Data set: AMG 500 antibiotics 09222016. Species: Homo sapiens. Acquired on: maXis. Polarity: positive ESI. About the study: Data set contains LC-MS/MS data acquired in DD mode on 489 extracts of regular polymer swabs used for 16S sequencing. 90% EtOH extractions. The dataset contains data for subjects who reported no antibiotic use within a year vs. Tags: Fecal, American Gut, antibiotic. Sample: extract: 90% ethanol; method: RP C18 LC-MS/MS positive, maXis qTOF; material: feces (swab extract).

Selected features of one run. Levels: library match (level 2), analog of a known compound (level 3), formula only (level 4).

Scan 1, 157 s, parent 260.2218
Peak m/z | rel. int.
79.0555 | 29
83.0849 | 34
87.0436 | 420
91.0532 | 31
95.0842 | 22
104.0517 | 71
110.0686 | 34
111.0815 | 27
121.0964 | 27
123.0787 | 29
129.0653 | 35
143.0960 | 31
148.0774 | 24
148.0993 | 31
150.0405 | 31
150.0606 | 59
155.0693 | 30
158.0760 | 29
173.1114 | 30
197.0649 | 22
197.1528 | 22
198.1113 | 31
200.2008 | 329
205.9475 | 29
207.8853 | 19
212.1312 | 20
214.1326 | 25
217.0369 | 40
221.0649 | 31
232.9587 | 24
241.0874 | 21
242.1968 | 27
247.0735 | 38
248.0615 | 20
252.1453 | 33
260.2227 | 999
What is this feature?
Composition C14H30NO3+; not identified further. Estimated probability 0.94.
Peak assignments: 83.0849 C6H11+ (loss of C8H19NO3); 87.0436 C4H7O2+ (loss of C10H23NO); 91.0532 C7H7+ (loss of C7H23NO3); 197.1528 C12H21O2+ (loss of C2H9NO); 200.2008 C12H26NO+ (loss of C2H4O2); 260.2227 C14H30NO3+ precursor

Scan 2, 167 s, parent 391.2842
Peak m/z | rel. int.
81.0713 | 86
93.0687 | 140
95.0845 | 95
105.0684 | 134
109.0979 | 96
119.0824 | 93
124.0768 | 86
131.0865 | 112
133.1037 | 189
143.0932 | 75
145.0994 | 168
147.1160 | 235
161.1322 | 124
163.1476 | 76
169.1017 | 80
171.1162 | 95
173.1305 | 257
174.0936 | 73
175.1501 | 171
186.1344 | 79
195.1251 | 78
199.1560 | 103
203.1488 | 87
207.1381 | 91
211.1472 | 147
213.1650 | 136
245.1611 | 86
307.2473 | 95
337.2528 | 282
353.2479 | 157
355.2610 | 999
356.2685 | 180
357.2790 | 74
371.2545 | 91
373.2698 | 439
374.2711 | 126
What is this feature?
Composition C24H39O4+; not identified further. Class: Steroids and steroid derivatives. Estimated probability 1.00.
Peak assignments: 93.0687 C7H9+; 95.0845 C7H11+; 147.1160 C11H15+; 161.1322 C12H17+; 163.1476 C12H19+; 171.1162 C13H15+; 207.1381 C13H19O2+ (loss of C11H20O2); 211.1472 C16H19+ (loss of C8H20O4); 337.2528 C24H33O+ (loss of 3 H2O); 355.2610 C24H35O2+ (loss of 2 H2O); 356.2685 C24H36O2+•

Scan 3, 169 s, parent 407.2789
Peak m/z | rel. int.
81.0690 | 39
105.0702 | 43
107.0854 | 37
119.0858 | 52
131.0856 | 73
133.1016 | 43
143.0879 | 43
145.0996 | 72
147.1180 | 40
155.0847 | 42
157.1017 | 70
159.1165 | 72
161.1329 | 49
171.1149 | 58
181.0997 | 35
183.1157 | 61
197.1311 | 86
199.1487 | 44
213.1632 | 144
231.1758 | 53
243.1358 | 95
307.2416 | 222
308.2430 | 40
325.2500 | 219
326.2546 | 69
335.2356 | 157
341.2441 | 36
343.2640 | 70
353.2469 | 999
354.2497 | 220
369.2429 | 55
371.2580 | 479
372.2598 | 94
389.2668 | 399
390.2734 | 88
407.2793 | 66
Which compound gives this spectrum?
Formula C24H38O5, ion [M+H]+. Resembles 3-alpha-7-beta-12-keto (C1CC2(C)C(CC1O)CC(O)C1C2CC(=O)C2(C)C(C(C)CCC(=O)O)CCC12) but not peak for peak; possibly an isomer.
Peak assignments: 81.0690 C6H9+; 105.0702 C8H9+; 107.0854 C8H11+; 119.0858 C9H11+; 131.0856 C10H11+; 133.1016 C10H13+; 155.0847 C12H11+; 159.1165 C12H15+; 183.1157 C14H15+; 197.1311 C15H17+; 213.1632 C16H21+ (loss of C8H18O5); 307.2416 C23H31+ (loss of CH8O5); 353.2469 C24H33O2+ (loss of 3 H2O); 371.2580 C24H35O3+ (loss of 2 H2O); 407.2793 C24H39O5+ precursor

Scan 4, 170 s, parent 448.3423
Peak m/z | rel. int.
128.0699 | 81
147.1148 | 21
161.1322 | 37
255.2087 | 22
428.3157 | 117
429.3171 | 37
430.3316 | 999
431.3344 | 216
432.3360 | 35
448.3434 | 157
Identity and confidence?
Composition C27H46NO4+; not identified further. Class: Steroids and steroid derivatives. Estimated probability 1.00.
Peak assignments: 128.0699 C6H10NO2+; 430.3316 C27H44NO3+ (loss of H2O); 448.3434 C27H46NO4+ precursor

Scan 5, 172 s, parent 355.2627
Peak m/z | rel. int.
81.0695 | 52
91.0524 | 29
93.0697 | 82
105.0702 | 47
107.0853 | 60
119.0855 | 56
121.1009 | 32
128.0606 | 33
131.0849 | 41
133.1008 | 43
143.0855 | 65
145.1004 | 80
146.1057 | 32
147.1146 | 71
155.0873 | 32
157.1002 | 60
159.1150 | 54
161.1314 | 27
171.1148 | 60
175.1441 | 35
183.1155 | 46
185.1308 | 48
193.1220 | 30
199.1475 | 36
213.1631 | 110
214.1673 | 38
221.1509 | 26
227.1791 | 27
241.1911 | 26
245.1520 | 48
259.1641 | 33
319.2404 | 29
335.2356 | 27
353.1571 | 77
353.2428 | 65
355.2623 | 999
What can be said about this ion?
Composition C24H35O2+; not identified further. Estimated probability 0.99.
Peak assignments: 81.0695 C6H9+; 93.0697 C7H9+; 105.0702 C8H9+; 107.0853 C8H11+; 119.0855 C9H11+; 121.1009 C9H13+; 128.0606 C10H8+•; 131.0849 C10H11+; 133.1008 C10H13+; 143.0855 C11H11+; 145.1004 C11H13+; 157.1002 C12H13+ (loss of C12H22O2); 161.1314 C12H17+ (loss of C12H18O2); 183.1155 C14H15+ (loss of C10H20O2); 185.1308 C14H17+ (loss of C10H18O2); 193.1220 C12H17O2+ (loss of C12H18); 199.1475 C15H19+ (loss of C9H16O2); 213.1631 C16H21+ (loss of C8H14O2); 227.1791 C17H23+ (loss of C7H12O2); 245.1520 C16H21O2+ (loss of C8H14); 319.2404 C24H31+ (loss of 2 H2O); 355.2623 C24H35O2+ precursor

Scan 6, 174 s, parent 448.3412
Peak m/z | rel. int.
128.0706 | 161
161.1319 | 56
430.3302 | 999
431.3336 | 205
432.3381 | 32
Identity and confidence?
Composition C27H46NO4+; not identified further. Class: Steroids and steroid derivatives. Estimated probability 1.00.
Peak assignments: 128.0706 C6H10NO2+; 161.1319 C12H17+; 430.3302 C27H44NO3+ (loss of H2O)

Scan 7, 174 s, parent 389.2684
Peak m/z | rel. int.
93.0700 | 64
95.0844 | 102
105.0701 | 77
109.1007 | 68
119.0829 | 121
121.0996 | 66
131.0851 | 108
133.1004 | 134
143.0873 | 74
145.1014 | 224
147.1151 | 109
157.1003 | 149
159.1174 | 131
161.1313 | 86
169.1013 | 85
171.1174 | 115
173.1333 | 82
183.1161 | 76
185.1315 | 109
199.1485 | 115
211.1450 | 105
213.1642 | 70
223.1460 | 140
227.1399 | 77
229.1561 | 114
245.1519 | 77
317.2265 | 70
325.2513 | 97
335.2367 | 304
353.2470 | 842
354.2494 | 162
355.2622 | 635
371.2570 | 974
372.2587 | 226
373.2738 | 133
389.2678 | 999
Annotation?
Composition C24H37O4+; not identified further. Class: Steroids and steroid derivatives. Estimated probability 1.00.
Peak assignments: 93.0700 C7H9+; 95.0844 C7H11+; 105.0701 C8H9+; 109.1007 C8H13+; 131.0851 C10H11+; 133.1004 C10H13+; 145.1014 C11H13+; 157.1003 C12H13+; 161.1313 C12H17+; 169.1013 C13H13+; 183.1161 C14H15+; 185.1315 C14H17+; 245.1519 C16H21O2+ (loss of C8H16O2); 317.2265 C24H29+ (loss of H8O4); 325.2513 C23H33O+ (loss of CH2O2 + H2O); 335.2367 C24H31O+ (loss of 3 H2O); 353.2470 C24H33O2+ (loss of 2 H2O); 371.2570 C24H35O3+ (loss of H2O); 389.2678 C24H37O4+ precursor

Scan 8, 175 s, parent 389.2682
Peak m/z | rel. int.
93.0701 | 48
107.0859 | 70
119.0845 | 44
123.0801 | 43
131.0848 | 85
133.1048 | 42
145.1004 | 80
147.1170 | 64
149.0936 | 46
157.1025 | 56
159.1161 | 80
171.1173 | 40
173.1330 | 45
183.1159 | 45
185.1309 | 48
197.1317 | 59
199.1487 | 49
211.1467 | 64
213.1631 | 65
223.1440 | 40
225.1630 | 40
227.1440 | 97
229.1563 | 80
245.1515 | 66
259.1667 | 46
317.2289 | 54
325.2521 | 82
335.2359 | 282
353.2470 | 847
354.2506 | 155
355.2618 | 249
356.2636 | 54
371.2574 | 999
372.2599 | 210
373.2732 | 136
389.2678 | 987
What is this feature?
Composition C24H37O4+; not identified further. Class: Steroids and steroid derivatives. Estimated probability 1.00.
Peak assignments: 93.0701 C7H9+; 107.0859 C8H11+; 119.0845 C9H11+; 123.0801 C8H11O+; 131.0848 C10H11+; 145.1004 C11H13+; 147.1170 C11H15+; 159.1161 C12H15+; 183.1159 C14H15+; 185.1309 C14H17+; 197.1317 C15H17+ (loss of C9H20O4); 211.1467 C16H19+ (loss of C8H18O4); 213.1631 C16H21+ (loss of C8H16O4); 225.1630 C17H21+ (loss of C7H16O4); 325.2521 C23H33O+ (loss of CH2O2 + H2O); 335.2359 C24H31O+ (loss of 3 H2O); 353.2470 C24H33O2+ (loss of 2 H2O); 371.2574 C24H35O3+ (loss of H2O); 389.2678 C24H37O4+ precursor

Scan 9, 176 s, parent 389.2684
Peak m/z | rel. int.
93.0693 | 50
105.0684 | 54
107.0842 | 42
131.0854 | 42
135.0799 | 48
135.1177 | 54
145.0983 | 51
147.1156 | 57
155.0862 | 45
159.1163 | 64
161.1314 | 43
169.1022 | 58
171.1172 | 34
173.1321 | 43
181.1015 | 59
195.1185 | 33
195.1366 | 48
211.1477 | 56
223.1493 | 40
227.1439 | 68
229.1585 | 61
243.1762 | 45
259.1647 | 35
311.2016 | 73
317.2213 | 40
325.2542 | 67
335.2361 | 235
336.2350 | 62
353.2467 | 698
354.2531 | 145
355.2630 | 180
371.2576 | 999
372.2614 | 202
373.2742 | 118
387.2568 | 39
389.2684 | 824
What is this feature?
Composition C24H37O4+; not identified further. Class: Steroids and steroid derivatives. Estimated probability 1.00.
Peak assignments: 93.0693 C7H9+; 107.0842 C8H11+; 131.0854 C10H11+; 135.0799 C9H11O+; 147.1156 C11H15+; 159.1163 C12H15+; 161.1314 C12H17+; 173.1321 C13H17+; 181.1015 C14H13+; 195.1366 C12H19O2+ (loss of C12H18O2); 211.1477 C16H19+ (loss of C8H18O4); 229.1585 C16H21O+ (loss of C8H16O3); 335.2361 C24H31O+ (loss of 3 H2O); 353.2467 C24H33O2+ (loss of 2 H2O); 354.2531 C24H34O2+•; 371.2576 C24H35O3+ (loss of H2O); 389.2684 C24H37O4+ precursor

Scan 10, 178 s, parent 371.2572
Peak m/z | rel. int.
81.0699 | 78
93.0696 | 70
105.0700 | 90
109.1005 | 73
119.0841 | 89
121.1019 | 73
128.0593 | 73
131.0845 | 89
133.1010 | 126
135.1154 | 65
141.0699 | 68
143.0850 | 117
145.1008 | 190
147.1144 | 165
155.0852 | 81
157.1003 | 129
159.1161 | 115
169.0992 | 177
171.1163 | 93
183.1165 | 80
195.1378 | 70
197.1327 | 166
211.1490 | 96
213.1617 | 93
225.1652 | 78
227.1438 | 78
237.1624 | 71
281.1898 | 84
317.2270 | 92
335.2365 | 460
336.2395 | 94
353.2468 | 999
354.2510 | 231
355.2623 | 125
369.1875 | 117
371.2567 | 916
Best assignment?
Composition C24H35O3+; not identified further. Class: Steroids and steroid derivatives. Estimated probability 1.00.
Peak assignments: 81.0699 C6H9+; 93.0696 C7H9+; 105.0700 C8H9+; 109.1005 C8H13+; 131.0845 C10H11+; 133.1010 C10H13+; 135.1154 C10H15+; 141.0699 C11H9+; 143.0850 C11H11+; 145.1008 C11H13+; 155.0852 C12H11+; 157.1003 C12H13+; 159.1161 C12H15+; 171.1163 C13H15+; 183.1165 C14H15+ (loss of C10H20O3); 195.1378 C12H19O2+ (loss of C12H16O); 197.1327 C15H17+ (loss of C9H18O3); 237.1624 C18H21+ (loss of C6H14O3); 281.1898 C20H25O+ (loss of C4H10O2); 335.2365 C24H31O+ (loss of 2 H2O); 353.2468 C24H33O2+ (loss of H2O); 371.2567 C24H35O3+ precursor

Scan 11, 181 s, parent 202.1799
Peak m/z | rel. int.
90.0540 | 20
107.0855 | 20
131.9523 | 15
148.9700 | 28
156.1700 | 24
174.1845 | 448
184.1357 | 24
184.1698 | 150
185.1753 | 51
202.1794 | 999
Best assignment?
Ion C11H24NO2+, likely [M+H]+ of C11H23NO2; structure open. Estimated probability 0.95.
Chance of each structure for C11H23NO2 [M+H]+: CCCCCCCCN(C=O)CCO (in silico) (18%); none of these (82%)
Peak assignments: 90.0540 C3H8NO2+ (loss of C8H16); 107.0855 C8H11+ (loss of C3H13NO2); 174.1845 C10H24NO+ (loss of CO); 184.1698 C11H22NO+ (loss of H2O); 202.1794 C11H24NO2+ precursor

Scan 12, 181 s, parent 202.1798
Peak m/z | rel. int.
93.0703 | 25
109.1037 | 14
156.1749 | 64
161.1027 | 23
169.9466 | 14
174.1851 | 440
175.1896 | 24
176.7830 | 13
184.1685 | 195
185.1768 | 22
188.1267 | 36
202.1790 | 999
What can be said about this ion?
Ion C11H24NO2+, likely [M+H]+ of C11H23NO2; structure open. Estimated probability 0.96.
Chance of each structure for C11H23NO2 [M+H]+: CCCCCCCCN(C=O)CCO (in silico) (18%); none of these (82%)
Peak assignments: 93.0703 C7H9+ (loss of C4H15NO2); 156.1749 C10H22N+ (loss of CH2O2); 174.1851 C10H24NO+ (loss of CO); 184.1685 C11H22NO+ (loss of H2O); 202.1790 C11H24NO2+ precursor

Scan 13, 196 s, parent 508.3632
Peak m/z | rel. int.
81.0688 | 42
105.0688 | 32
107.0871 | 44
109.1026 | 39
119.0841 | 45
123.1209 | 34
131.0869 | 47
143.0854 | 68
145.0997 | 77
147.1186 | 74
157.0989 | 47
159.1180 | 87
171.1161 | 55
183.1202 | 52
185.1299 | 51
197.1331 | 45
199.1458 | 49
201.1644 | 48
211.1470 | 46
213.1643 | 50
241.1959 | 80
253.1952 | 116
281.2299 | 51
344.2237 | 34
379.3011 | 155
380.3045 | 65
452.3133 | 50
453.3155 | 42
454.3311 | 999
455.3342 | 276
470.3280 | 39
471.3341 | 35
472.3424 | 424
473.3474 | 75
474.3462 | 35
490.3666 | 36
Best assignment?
Ion C29H50NO6+, likely [M+H]+ of C29H49NO6; structure open. Class: Steroids and steroid derivatives. Estimated probability 0.94.
Peak assignments: 81.0688 C6H9+; 143.0854 C11H11+; 145.0997 C11H13+; 171.1161 C13H15+; 211.1470 C16H19+; 253.1952 C19H25+; 454.3311 C29H44NO3+ (loss of 3 H2O); 472.3424 C29H46NO4+ (loss of 2 H2O)

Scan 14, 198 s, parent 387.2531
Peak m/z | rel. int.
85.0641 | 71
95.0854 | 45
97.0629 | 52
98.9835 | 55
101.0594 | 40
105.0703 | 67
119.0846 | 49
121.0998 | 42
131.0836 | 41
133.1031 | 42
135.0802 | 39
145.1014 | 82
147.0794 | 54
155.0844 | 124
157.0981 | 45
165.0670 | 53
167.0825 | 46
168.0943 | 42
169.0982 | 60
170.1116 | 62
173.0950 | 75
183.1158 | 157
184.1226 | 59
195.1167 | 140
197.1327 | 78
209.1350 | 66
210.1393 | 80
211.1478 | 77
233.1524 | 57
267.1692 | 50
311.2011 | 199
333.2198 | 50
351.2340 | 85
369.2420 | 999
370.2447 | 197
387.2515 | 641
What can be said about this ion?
Composition C24H35O4+; not identified further. Estimated probability 1.00.
Chance of each structure: 12alpha-hydroxy-3-oxochola-4,6-dien-24-oate, CC(CCC(=O)O)C1CCC2C3C=CC4=CC(=O)CCC4(C)C3CC(O)C12C as [M+H]+ (30%); 7alpha,12alpha-dihydroxy-3-oxochol-4-en-24-oate, CC(CCC(=O)O)C1CCC2C3C(O)CC4=CC(=O)CCC4(C)C3CC(O)C12C as [M+H-H2O]+ (5%); none of these (65%)
Peak assignments: 85.0641 C5H9O+; 95.0854 C7H11+; 105.0703 C8H9+; 119.0846 C9H11+; 121.0998 C9H13+; 145.1014 C11H13+; 147.0794 C10H11O+; 155.0844 C12H11+; 173.0950 C12H13O+; 183.1158 C14H15+; 195.1167 C15H15+ (loss of C9H20O4); 197.1327 C15H17+ (loss of C9H18O4); 211.1478 C16H19+ (loss of C8H16O4); 233.1524 C15H21O2+ (loss of C9H14O2); 333.2198 C24H29O+ (loss of 3 H2O); 369.2420 C24H33O3+ (loss of H2O); 387.2515 C24H35O4+ precursor

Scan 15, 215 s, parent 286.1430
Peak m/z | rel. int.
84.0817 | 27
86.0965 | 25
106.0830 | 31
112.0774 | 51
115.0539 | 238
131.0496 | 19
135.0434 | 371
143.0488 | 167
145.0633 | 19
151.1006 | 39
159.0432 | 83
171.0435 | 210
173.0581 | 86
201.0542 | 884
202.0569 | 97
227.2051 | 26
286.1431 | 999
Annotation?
Putatively Piperine (C17H19NO3, [M+H]+): c12cc(C=CC=CC(=O)N3CCCCC3)ccc1OCO2 Stereochemistry is not determined.
Peak assignments: 86.0965 C5H12N+ from *N1CCCCC1; 115.0539 C9H7+ (loss of C8H13NO3); 135.0434 C8H7O2+ (loss of C9H13NO); 143.0488 C10H7O+ (loss of C7H13NO2); 159.0432 C10H7O2+ (loss of C7H13NO); 171.0435 C11H7O2+ (loss of C6H13NO); 173.0581 C11H9O2+ from *C=CC=Cc1ccc2c(c1)OCO2; 201.0542 C12H9O3+ from *C(=O)C=CC=Cc1ccc2c(c1)OCO2; 286.1431 C17H20NO3+ precursor

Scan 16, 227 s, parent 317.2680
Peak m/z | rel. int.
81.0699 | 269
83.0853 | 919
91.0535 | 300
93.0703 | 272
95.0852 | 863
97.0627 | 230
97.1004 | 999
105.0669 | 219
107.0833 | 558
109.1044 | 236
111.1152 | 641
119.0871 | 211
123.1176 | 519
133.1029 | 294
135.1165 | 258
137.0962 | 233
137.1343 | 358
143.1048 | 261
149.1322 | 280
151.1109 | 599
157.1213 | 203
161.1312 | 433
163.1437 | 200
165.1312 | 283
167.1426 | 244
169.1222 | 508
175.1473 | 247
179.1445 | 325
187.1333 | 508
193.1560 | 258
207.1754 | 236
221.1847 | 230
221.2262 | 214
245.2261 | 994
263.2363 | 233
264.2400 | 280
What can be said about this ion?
Ion C18H37O4+, likely [M+H]+ of C18H36O4; structure open. Class: Fatty Acyls. Estimated probability 0.96.
Peak assignments: 81.0699 C6H9+; 83.0853 C6H11+; 91.0535 C7H7+; 93.0703 C7H9+; 95.0852 C7H11+; 97.1004 C7H13+; 135.1165 C10H15+ (loss of C8H22O4); 137.0962 C9H13O+ (loss of C9H24O3); 149.1322 C11H17+ (loss of C7H20O4); 151.1109 C10H15O+ (loss of C8H22O3); 157.1213 C9H17O2+ (loss of C9H20O2); 161.1312 C12H17+ (loss of C6H20O4); 167.1426 C11H19O+ (loss of C7H18O3); 169.1222 C10H17O2+ (loss of C8H20O2); 221.2262 C16H29+ (loss of C2H8O4); 245.2261 C18H29+ (loss of H8O4); 263.2363 C18H31O+ (loss of 3 H2O)

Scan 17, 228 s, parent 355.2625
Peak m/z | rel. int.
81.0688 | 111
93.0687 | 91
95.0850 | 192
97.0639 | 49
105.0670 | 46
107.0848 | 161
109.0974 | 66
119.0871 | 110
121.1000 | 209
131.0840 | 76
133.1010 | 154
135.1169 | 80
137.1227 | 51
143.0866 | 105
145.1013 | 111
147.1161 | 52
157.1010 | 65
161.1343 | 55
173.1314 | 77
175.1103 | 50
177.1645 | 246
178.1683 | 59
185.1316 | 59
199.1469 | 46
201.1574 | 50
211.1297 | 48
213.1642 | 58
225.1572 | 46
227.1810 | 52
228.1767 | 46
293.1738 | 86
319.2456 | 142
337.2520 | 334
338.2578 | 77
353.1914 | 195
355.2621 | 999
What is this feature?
Composition C24H35O2+; not identified further. Estimated probability 0.99.
Peak assignments: 81.0688 C6H9+; 93.0687 C7H9+; 95.0850 C7H11+; 97.0639 C6H9O+; 107.0848 C8H11+; 121.1000 C9H13+; 133.1010 C10H13+; 135.1169 C10H15+; 145.1013 C11H13+; 147.1161 C11H15+; 157.1010 C12H13+ (loss of C12H22O2); 173.1314 C13H17+ (loss of C11H18O2); 175.1103 C12H15O+ (loss of C12H20O); 185.1316 C14H17+ (loss of C10H18O2); 199.1469 C15H19+ (loss of C9H16O2); 337.2520 C24H33O+ (loss of H2O); 355.2621 C24H35O2+ precursor

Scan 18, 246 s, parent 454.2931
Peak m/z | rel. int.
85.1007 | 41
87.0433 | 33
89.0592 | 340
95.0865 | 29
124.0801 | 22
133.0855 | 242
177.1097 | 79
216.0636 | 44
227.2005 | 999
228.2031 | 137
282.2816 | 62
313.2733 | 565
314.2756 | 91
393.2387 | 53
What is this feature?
lysophosphatidylethanolamine; LPE 16:0; C21H44NO7P; [M+H]+. Branching and the place of the chain on the backbone are not determined.
Peak assignments: 85.1007 C6H13+; 89.0592 C4H9O2+; 133.0855 C6H13O3+; 227.2005 C14H27O2+; 313.2733 C19H37O3+ (loss of C2H8NO4P); 393.2387 C19H38O6P+ (loss of C2H7NO)
